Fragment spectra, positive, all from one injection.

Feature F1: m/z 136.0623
92.0250 13 C4H2N3+ loss of CH4N2
94.0405 5 C4H4N3+ loss of CH2N2
109.0498 3
119.0353 100 C5H3N4+ loss of NH3
120.0356 6
136.0619 62 C5H6N5+ precursor
-> Neutral formula C5H5N5 ([M+H]+); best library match Adenine, SMILES Nc1ncnc2[nH]cnc12. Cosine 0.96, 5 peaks. tR 19 s.

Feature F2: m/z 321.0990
86.0975 5
130.0500 5
132.1010 6
167.0709 4 C9H11O3+
176.0390 4
176.9820 3
185.0400 5
201.0419 6
241.1034 7
257.1007 100 C10H18NaO6+ loss of CH4OS
258.1018 11
306.0728 9
319.1051 5
321.0972 83 C11H22NaO7S+ precursor
-> C11H22NaO7S+; most likely C11H22O7S as [M+Na]+. No structure assigned. This ion alone may not settle the call. tR 22 s.

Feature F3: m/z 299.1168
73.0669 9
97.0366 5
119.0522 25 C5H11OS+
134.0593 3
137.0635 100 C5H13O2S+
138.0645 12
139.0595 6
150.0572 5
152.0699 4
193.0343 9 C6H9O7+
-> C11H23O7S+; most likely C11H22O7S as [M+H]+. No structure assigned. tR 22 s.

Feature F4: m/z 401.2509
86.0967 38 C5H12N+
115.0857 9
116.0720 15
130.0944 7
133.0978 7 C5H13N2O2+
133.9704 9
156.1146 12
158.0932 20 C6H12N3O2+
175.1189 60 C6H15N4O2+
176.1240 7
271.1753 30
288.2065 7
359.2315 6 C16H31N4O5+ loss of CH2N2
401.2508 100 C17H33N6O5+ precursor
-> C17H33N6O5+; most likely C17H32N6O5 as [M+H]+. No structure assigned. tR 76 s.

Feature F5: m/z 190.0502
89.0397 6 C7H5+
116.0489 19 C8H6N+ loss of C2H2O3
144.0446 16 C9H6NO+ loss of CH2O2
162.0553 100 C9H8NO2+ loss of CO
163.0582 9
-> Putatively Kynurenic acid (C10H7NO3, [M+H]+): O=C(O)c1cc(O)c2ccccc2n1 The isomer 1-oxo-1,2-dihydroisoquinoline-3-carboxylic acid (O=C(O)c1cc2ccccc2c(=O)[nH]1) fits about as well. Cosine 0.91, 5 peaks. tR 83 s.

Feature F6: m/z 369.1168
117.0335 10 C8H5O+
145.0292 65 C9H5O2+
146.0319 5
149.0578 8
177.0553 100 C10H9O3+
178.0584 15
-> 3-O-Feruloylquinic acid, COc1cc(C=CC(=O)OC2CC(O)(C(=O)O)CC(O)C2O)ccc1O or a close isomer (C17H20O9, [M+H]+). tR 145 s.
Ranked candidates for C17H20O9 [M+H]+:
3-O-Feruloylquinic acid, COc1cc(C=CC(=O)OC2CC(O)(C(=O)O)CC(O)C2O)ccc1O (0.34)
COc1ccc(C=CC(=O)OC2CC(O)(C(=O)O)CC(O)C2O)cc1O (0.08)
4-Feruloylquinic acid, COc1cc(C=CC(=O)OC2C(O)CC(O)(C(=O)O)CC2O)ccc1O (0.04)
none of these (0.54)

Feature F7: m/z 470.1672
118.0673 5
130.0660 100 C9H8N+
131.0684 12
156.0821 4 C11H10N+
160.0732 6
168.0813 4 C12H10N+
172.0750 10
180.0824 5
198.0927 5 C13H12NO+
214.0819 3
226.0857 9 C14H12NO2+
244.0979 68 C14H14NO3+
245.1001 16
262.1058 72
263.1057 12
308.1132 49 C15H18NO6+
309.1133 8 C19H17O4+
310.1225 4
-> The ion is C21H28NO11+. tR 154 s.

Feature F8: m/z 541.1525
259.0822 4
279.0403 4
347.0956 100 C12H20NaO10+
348.0985 13
349.1093 6 C21H17O5+
541.1551 64 C22H30NaO14+ precursor
-> C22H30NaO14+; most likely C22H30O14 as [M+Na]+. No structure assigned. tR 160 s.

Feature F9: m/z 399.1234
132.0770 7
147.0687 20 C9H9NO+•
148.0720 4
158.0706 5
160.0762 100 C10H10NO+
161.0783 14
186.0786 4
204.0499 12 C7H10NO6+
215.0204 4
219.0628 4
220.0701 8
237.0667 13 C14H9N2O2+
-> C17H23N2O7S+; most likely C17H22N2O7S as [M+H]+. No structure assigned. tR 160 s.
Ranked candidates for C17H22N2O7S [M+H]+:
COc1cccc2[nH]cc(CC(=NO)SC3OC(CO)C(O)C(O)C3O)c12 (0.49)
none of these (0.51)

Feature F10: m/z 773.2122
145.0492 4
287.0554 100 C15H11O6+
288.0583 18
449.1085 82 C21H21O11+
450.1127 19
451.1091 3
611.1603 21 C27H31O16+
612.1652 7
-> The ion is C33H41O21+. Likely class: Flavonoids. tR 173 s.

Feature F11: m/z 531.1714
86.0992 3
147.0416 7
157.0396 4
162.0370 4
175.0394 28 C10H7O3+
176.0410 6
207.0663 100 C11H11O4+
208.0701 21
251.0920 4 C13H15O5+
266.1013 3
369.1214 4
-> The ion is C23H31O14+. tR 196 s.

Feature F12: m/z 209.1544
69.0709 6 C5H9+
79.0558 8
81.0708 23 C6H9+
83.0500 30 C5H7O+
83.0858 11 C6H11+
91.0550 12 C7H7+
93.0704 21 C7H9+
95.0491 28 C6H7O+
95.0857 22 C7H11+
97.1007 6 C7H13+
105.0419 11
105.0690 23
107.0850 25 C8H11+
109.0652 100 C7H9O+
109.1014 19 C8H13+
110.0673 7
111.0813 31 C7H11O+ loss of C6H10O
112.0861 10
119.0847 7
121.1038 23
123.0823 7
123.1158 14
125.0971 32 C8H13O+ loss of C5H8O
126.1041 5
131.0874 14
133.1017 58 C10H13+ loss of C3H8O2
135.0813 8 C9H11O+ loss of C4H10O
139.0747 7
143.0824 9
145.1015 7 C11H13+ loss of C2H8O2
149.1317 11
151.1139 27
153.0905 7 C9H13O2+ loss of C4H8
158.1049 5
167.1440 20 C11H19O+ loss of C2H2O
173.1320 6 C13H17+ loss of 2 H2O
-> The ion is C13H21O2+. tR 197 s.

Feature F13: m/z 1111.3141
127.0394 5 C6H7O3+
177.0552 100 C10H9O3+
178.0588 11
287.0557 71 C15H11O6+
288.0588 11
321.0978 30 C16H17O7+
322.1011 5
339.1081 85 C16H19O8+
340.1114 15
449.1081 6 C21H21O11+
-> COc1cc(C=CC(=O)OC2C(OC3C(Oc4c(-c5ccc(O)cc5)oc5cc(OC6OC(CO)C(OC7OC(CO)C(O)C(O)C7O)C(O)C6O)cc(O)c5c4=O)OC(CO)C(O)C3O)OC(CO)C(O)C2O)ccc1O or a close isomer (C49H58O29, [M+H]+). Likely class: Flavonoids. tR 200 s.

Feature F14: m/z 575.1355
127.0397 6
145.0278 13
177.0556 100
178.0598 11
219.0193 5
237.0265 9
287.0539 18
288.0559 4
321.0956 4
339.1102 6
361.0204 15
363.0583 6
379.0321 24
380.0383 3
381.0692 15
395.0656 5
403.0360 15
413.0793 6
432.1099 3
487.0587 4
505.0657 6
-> Unassigned. tR 201 s.

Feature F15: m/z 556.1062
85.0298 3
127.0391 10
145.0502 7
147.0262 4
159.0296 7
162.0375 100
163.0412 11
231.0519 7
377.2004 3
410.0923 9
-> Not annotated. tR 209 s.

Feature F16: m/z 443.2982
69.0702 1
70.0643 2
86.0968 26 C5H12N+
87.1005 3
112.0867 3 C5H10N3+
115.0866 2 C5H11N2O+
116.0717 5 C5H10NO2+
128.1077 28 C7H14NO+
129.1113 3
130.0983 3 C5H12N3O+
133.0957 3
156.1117 13
157.1060 2
158.0934 10 C6H12N3O2+
175.1197 39 C6H15N4O2+
176.1219 4
185.1057 2
228.1700 1
253.1672 2 C12H21N4O2+
269.1855 3
271.1770 29 C12H23N4O3+
272.1800 5
288.2042 5 C12H26N5O3+
401.2772 1
425.2857 2
443.2986 100 C20H39N6O5+ precursor
-> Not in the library, but it fragments like IIR (CCC(C)C(N)C(=O)NC(C(=O)NC(CCCN=C(N)N)C(=O)O)C(C)CC) offset by +42.0106 = +C2H2O. Formula C20H38N6O5, [M+H]+. The scaffold is a hypothesis. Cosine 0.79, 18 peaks. tR 210 s.

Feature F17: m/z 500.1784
85.0304 4
97.0296 4 C5H5O2+
112.0714 5
118.0652 5 C8H8N+
120.0790 7
130.0652 100 C9H8N+
131.0704 10
133.1037 5
145.0304 9
145.0514 5
146.0591 15
158.0592 7
160.0761 15 C10H10NO+
161.0806 6
167.1080 6 C10H15O2+
176.0723 5
177.0548 40 C10H9O3+
178.0580 6
188.0742 9
204.0648 10
211.0959 5
224.0733 7
260.0920 6 C14H14NO4+
274.1165 5
292.1197 5 C15H18NO5+
306.0983 6 C15H16NO6+
307.1053 36 C15H17NO6+•
308.1141 5 C15H18NO6+
338.1281 9
339.1123 5
469.1581 14 C21H27NO11+•
497.2082 6
-> C22H30NO12+; most likely C22H29NO12 as [M+H]+. No structure assigned. tR 230 s.

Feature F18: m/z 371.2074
85.0272 3
107.0866 4 C8H11+
119.0847 4
121.0659 17 C8H9O+
121.1025 9
133.1009 14 C10H13+
135.0817 10 C9H11O+
135.1171 4 C10H15+
147.1180 37 C11H15+
148.1215 4
149.0987 9
149.1333 12 C11H17+
158.1093 4
161.0967 7
163.1499 5
173.1321 12 C13H17+
175.0394 3
191.1437 100 C13H19O+
192.1462 11
-> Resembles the [M+H]+ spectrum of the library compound (CC(=O)CCC1=C(C)C(OC2OC(CO)C(O)C(O)C2O)C(O)CC1(C)C, m/z 389.2170); the precursor differs by -H2O. Ion formula C19H31O7+. Treat the relationship as a lead only. tR 250 s.

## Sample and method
Source given for the study: food metagenome
MS platform: maXis
Food category: food_source_plant
Method: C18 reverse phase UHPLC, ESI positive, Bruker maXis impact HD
Setting: solid material, frozen
Material: Kale_raw
Extract: ethanol-water (19:1)
Project: GFOP - Food - Beverage - Data set 1
Accession: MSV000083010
